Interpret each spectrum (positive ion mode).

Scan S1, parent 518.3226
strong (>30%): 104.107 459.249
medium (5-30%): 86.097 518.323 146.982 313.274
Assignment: [M+Na]+ of LPC 16:0, C24H50NO7P; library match, given at the level the spectrum supports. The spectrum gives chain length, not branching or attachment site. Retention time: 767 s.
Assigned peaks: 518.323: C24H50NNaO7P+ (precursor); 459.249: C21H41NaO7P+; 313.274: C19H37O3+; 146.982: C2H5NaO4P+; 104.107: C5H14NO+; 86.097: C5H12N+

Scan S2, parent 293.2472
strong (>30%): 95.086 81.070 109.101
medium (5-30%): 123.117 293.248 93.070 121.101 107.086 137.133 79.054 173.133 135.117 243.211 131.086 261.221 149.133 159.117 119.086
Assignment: Likely formula C19H32O2 ([M+H]+, ion C19H33O2+). Retention time: 794 s.
Assigned peaks: 293.248: C19H33O2+ (precursor); 261.221: C18H29O+; 243.211: C18H27+; 159.117: C12H15+; 149.133: C11H17+; 137.133: C10H17+; 135.117: C10H15+; 131.086: C10H11+; 123.117: C9H15+; 121.101: C9H13+; 119.086: C9H11+; 109.101: C8H13+; 107.086: C8H11+; 95.086: C7H11+; 93.070: C7H9+; 81.070: C6H9+; 79.054: C6H7+

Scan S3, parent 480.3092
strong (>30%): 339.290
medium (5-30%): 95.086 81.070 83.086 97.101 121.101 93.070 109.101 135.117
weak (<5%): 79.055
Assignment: lysophosphatidylethanolamine; LPE 18:1; C23H46NO7P; [M+H]+. Double-bond position and branching are not determined. Retention time: 766 s.
Assigned peaks: 339.290: C21H39O3+; 135.117: C10H15+; 121.101: C9H13+; 109.101: C8H13+; 97.101: C7H13+; 95.086: C7H11+; 93.070: C7H9+; 83.086: C6H11+; 81.070: C6H9+; 79.055: C6H7+

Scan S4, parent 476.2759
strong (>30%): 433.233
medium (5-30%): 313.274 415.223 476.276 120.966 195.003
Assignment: Lipid LPE 16:0 (C21H44NO7P, [M+Na]+), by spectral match. The spectrum gives chain length, not branching or attachment site. Retention time: 764 s.
Assigned peaks: 476.276: C21H44NNaO7P+ (precursor); 433.233: C19H39NaO7P+; 415.223: C19H37NaO6P+; 313.274: C19H37O3+; 195.003: C3H9NaO6P+

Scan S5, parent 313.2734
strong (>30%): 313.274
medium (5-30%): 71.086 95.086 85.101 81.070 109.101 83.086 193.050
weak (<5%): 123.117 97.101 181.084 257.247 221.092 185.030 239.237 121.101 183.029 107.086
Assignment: Ion formula C19H37O3+; adduct and structure open. Retention time: 765 s.
Assigned peaks: 313.274: C19H37O3+ (precursor); 257.247: C16H33O2+; 239.237: C16H31O+; 123.117: C9H15+; 121.101: C9H13+; 109.101: C8H13+; 107.086: C8H11+; 97.101: C7H13+; 95.086: C7H11+; 85.101: C6H13+; 83.086: C6H11+; 81.070: C6H9+; 71.086: C5H11+

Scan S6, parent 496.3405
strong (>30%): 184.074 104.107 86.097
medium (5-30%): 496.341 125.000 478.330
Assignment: [M+H]+ of LPC 16:0, C24H50NO7P (rule-based lipid annotation). Branching and the place of the chain on the backbone are not determined. Retention time: 765 s.
Assigned peaks: 496.341: C24H51NO7P+ (precursor); 478.330: C24H49NO6P+; 184.074: C5H15NO4P+; 125.000: C2H6O4P+; 104.107: C5H14NO+; 86.097: C5H12N+

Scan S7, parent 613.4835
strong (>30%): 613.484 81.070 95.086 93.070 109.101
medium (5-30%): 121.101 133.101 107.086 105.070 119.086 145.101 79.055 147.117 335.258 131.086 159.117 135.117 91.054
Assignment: Likely formula C39H64O5 ([M+H]+, ion C39H65O5+). Likely class: Glycerolipids. Retention time: 795 s.
Assigned peaks: 613.484: C39H65O5+ (precursor); 335.258: C21H35O3+; 159.117: C12H15+; 147.117: C11H15+; 145.101: C11H13+; 135.117: C10H15+; 133.101: C10H13+; 131.086: C10H11+; 121.101: C9H13+; 119.086: C9H11+; 109.101: C8H13+; 107.086: C8H11+; 105.070: C8H9+; 95.086: C7H11+; 93.070: C7H9+; 91.054: C7H7+; 81.070: C6H9+; 79.055: C6H7+

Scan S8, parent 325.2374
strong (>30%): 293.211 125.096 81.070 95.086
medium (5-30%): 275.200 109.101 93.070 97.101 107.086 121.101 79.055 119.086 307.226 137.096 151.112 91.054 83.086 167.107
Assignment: Likely formula C19H32O4 ([M+H]+, ion C19H33O4+). Likely class: Fatty Acyls. Retention time: 777 s.
Assigned peaks: 307.226: C19H31O3+; 293.211: C18H29O3+; 275.200: C18H27O2+; 167.107: C10H15O2+; 151.112: C10H15O+; 137.096: C9H13O+; 125.096: C8H13O+; 121.101: C9H13+; 119.086: C9H11+; 109.101: C8H13+; 107.086: C8H11+; 97.101: C7H13+; 95.086: C7H11+; 93.070: C7H9+; 91.054: C7H7+; 83.086: C6H11+; 81.070: C6H9+; 79.055: C6H7+

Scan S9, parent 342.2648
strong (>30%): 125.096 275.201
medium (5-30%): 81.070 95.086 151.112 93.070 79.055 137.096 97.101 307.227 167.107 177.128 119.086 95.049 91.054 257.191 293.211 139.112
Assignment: Ion formula C19H36NO4+; adduct and structure open. Retention time: 766 s.
Assigned peaks: 307.227: C19H31O3+; 293.211: C18H29O3+; 275.201: C18H27O2+; 257.191: C18H25O+; 177.128: C12H17O+; 167.107: C10H15O2+; 151.112: C10H15O+; 139.112: C9H15O+; 137.096: C9H13O+; 125.096: C8H13O+; 119.086: C9H11+; 97.101: C7H13+; 95.086: C7H11+; 95.049: C6H7O+; 93.070: C7H9+; 91.054: C7H7+; 81.070: C6H9+; 79.055: C6H7+

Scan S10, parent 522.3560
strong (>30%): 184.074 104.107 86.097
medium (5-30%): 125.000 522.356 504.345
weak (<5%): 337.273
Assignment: Lipid: LPC 18:1 (C26H52NO7P, [M+H]+). Double-bond position and branching are not determined. Retention time: 786 s.
Assigned peaks: 522.356: C26H53NO7P+ (precursor); 504.345: C26H51NO6P+; 337.273: C21H37O3+; 184.074: C5H15NO4P+; 125.000: C2H6O4P+; 104.107: C5H14NO+; 86.097: C5H12N+

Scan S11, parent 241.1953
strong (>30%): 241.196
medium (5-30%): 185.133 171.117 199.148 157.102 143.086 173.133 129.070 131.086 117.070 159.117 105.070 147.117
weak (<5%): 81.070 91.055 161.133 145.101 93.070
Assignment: Ion formula C18H25+; adduct and structure open. Retention time: 754 s.
Assigned peaks: 241.196: C18H25+ (precursor); 199.148: C15H19+; 185.133: C14H17+; 173.133: C13H17+; 171.117: C13H15+; 161.133: C12H17+; 159.117: C12H15+; 157.102: C12H13+; 147.117: C11H15+; 145.101: C11H13+; 143.086: C11H11+; 131.086: C10H11+; 129.070: C10H9+; 117.070: C9H9+; 105.070: C8H9+; 93.070: C7H9+; 91.055: C7H7+; 81.070: C6H9+

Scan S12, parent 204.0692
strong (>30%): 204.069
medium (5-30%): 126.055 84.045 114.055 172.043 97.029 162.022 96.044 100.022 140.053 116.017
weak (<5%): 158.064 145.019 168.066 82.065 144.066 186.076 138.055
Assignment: Ion formula C8H14NO3S+; adduct and structure open. Retention time: 793 s.
Assigned peaks: 204.069: C8H14NO3S+ (precursor); 172.043: C7H10NO2S+; 168.066: C8H10NO3+; 162.022: C5H8NO3S+; 158.064: C7H12NOS+; 144.066: C6H10NO3+; 140.053: C7H10NS+; 138.055: C7H8NO2+; 126.055: C6H8NO2+; 116.017: C4H6NOS+; 114.055: C5H8NO2+; 100.022: C4H6NS+; 97.029: C5H5O2+; 96.044: C5H6NO+; 84.045: C4H6NO+; 82.065: C5H8N+

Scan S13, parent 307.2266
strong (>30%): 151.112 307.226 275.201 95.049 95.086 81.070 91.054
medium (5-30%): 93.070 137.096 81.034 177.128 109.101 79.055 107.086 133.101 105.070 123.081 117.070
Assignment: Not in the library, but it fragments like FA 18:3;O offset by +12.0000 = +C. That gives C19H30O3 ([M+H]+). The link is tentative. Co-elutes with S8, which gives this ion as a fragment: possibly formed in the source. Retention time: 776 s.
Assigned peaks: 307.226: C19H31O3+ (precursor); 177.128: C12H17O+; 151.112: C10H15O+; 137.096: C9H13O+; 133.101: C10H13+; 123.081: C8H11O+; 117.070: C9H9+; 109.101: C8H13+; 107.086: C8H11+; 105.070: C8H9+; 95.086: C7H11+; 95.049: C6H7O+; 93.070: C7H9+; 91.054: C7H7+; 81.070: C6H9+; 81.034: C5H5O+; 79.055: C6H7+

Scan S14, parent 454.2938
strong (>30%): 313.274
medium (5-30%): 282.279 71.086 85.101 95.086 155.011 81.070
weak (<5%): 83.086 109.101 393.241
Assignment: Lipid: LPE 16:0 (C21H44NO7P, [M+H]+). The spectrum gives chain length, not branching or attachment site. Retention time: 761 s.
Assigned peaks: 393.241: C19H38O6P+; 313.274: C19H37O3+; 282.279: C18H36NO+; 155.011: C3H8O5P+; 109.101: C8H13+; 95.086: C7H11+; 85.101: C6H13+; 83.086: C6H11+; 81.070: C6H9+; 71.086: C5H11+

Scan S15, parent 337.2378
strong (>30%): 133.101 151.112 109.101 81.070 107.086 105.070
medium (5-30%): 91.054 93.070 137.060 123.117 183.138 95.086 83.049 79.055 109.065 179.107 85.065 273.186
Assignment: Ion formula C20H33O4+; adduct and structure open. Retention time: 759 s.
Assigned peaks: 273.186: C18H25O2+; 183.138: C11H19O2+; 179.107: C11H15O2+; 151.112: C10H15O+; 137.060: C8H9O2+; 133.101: C10H13+; 123.117: C9H15+; 109.101: C8H13+; 109.065: C7H9O+; 107.086: C8H11+; 105.070: C8H9+; 95.086: C7H11+; 93.070: C7H9+; 91.054: C7H7+; 85.065: C5H9O+; 83.049: C5H7O+; 81.070: C6H9+; 79.055: C6H7+

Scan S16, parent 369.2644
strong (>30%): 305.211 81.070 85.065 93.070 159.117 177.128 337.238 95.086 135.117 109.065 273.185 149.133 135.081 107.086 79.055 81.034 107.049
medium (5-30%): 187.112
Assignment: Ion formula C21H37O5+; adduct and structure open. Retention time: 762 s.
Assigned peaks: 337.238: C20H33O4+; 305.211: C19H29O3+; 273.185: C18H25O2+; 187.112: C13H15O+; 177.128: C12H17O+; 159.117: C12H15+; 149.133: C11H17+; 135.117: C10H15+; 135.081: C9H11O+; 109.065: C7H9O+; 107.086: C8H11+; 107.049: C7H7O+; 95.086: C7H11+; 93.070: C7H9+; 85.065: C5H9O+; 81.070: C6H9+; 81.034: C5H5O+; 79.055: C6H7+

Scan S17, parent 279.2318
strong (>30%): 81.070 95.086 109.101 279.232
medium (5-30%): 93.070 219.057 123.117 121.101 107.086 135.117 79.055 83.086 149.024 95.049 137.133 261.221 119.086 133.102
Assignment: Ion formula C18H31O2+; adduct and structure open. Likely class: Fatty Acyls. Retention time: 779 s.
Assigned peaks: 279.232: C18H31O2+ (precursor); 261.221: C18H29O+; 137.133: C10H17+; 135.117: C10H15+; 133.102: C10H13+; 123.117: C9H15+; 121.101: C9H13+; 119.086: C9H11+; 109.101: C8H13+; 107.086: C8H11+; 95.086: C7H11+; 95.049: C6H7O+; 93.070: C7H9+; 83.086: C6H11+; 81.070: C6H9+; 79.055: C6H7+

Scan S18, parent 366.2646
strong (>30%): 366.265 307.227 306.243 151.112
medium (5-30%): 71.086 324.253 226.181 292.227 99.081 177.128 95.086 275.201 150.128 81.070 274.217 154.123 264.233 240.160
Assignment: Ion formula C21H36NO4+; adduct and structure open. Retention time: 767 s.
Assigned peaks: 366.265: C21H36NO4+ (precursor); 324.253: C19H34NO3+; 307.227: C19H31O3+; 306.243: C19H32NO2+; 292.227: C18H30NO2+; 275.201: C18H27O2+; 274.217: C18H28NO+; 264.233: C17H30NO+; 240.160: C13H22NO3+; 226.181: C13H24NO2+; 177.128: C12H17O+; 154.123: C9H16NO+; 151.112: C10H15O+; 150.128: C10H16N+; 99.081: C6H11O+; 95.086: C7H11+; 81.070: C6H9+; 71.086: C5H11+

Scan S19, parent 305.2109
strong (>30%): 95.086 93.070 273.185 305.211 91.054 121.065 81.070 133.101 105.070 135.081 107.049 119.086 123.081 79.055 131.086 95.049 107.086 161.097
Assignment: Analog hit: FA 18:3;O2 | [M+H-H2O]+ | delta +12.0000 | +C. Ion formula C19H29O3+. The formula is firmer than the structure. Possibly an in-source product of S16. Retention time: 758 s.
Assigned peaks: 305.211: C19H29O3+ (precursor); 161.097: C11H13O+; 135.081: C9H11O+; 133.101: C10H13+; 131.086: C10H11+; 123.081: C8H11O+; 121.065: C8H9O+; 119.086: C9H11+; 107.086: C8H11+; 107.049: C7H7O+; 105.070: C8H9+; 95.086: C7H11+; 95.049: C6H7O+; 93.070: C7H9+; 91.054: C7H7+; 81.070: C6H9+; 79.055: C6H7+

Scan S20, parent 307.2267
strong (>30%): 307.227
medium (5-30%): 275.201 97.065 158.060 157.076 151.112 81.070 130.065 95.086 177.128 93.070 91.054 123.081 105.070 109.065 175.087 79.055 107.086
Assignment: Ion formula C19H31O3+; adduct and structure open. Retention time: 755 s.
Assigned peaks: 307.227: C19H31O3+ (precursor); 275.201: C18H27O2+; 177.128: C12H17O+; 151.112: C10H15O+; 123.081: C8H11O+; 109.065: C7H9O+; 107.086: C8H11+; 105.070: C8H9+; 97.065: C6H9O+; 95.086: C7H11+; 93.070: C7H9+; 91.054: C7H7+; 81.070: C6H9+; 79.055: C6H7+

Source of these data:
Species: Solanum lycopersicum
MS platform: Q Exactive
Preparation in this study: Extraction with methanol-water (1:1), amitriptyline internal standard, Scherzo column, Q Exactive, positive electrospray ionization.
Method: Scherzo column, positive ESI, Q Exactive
Extract: methanol-water (1:1)
Material: Core
Study: Tomato Endophyte Positive Mode
Repository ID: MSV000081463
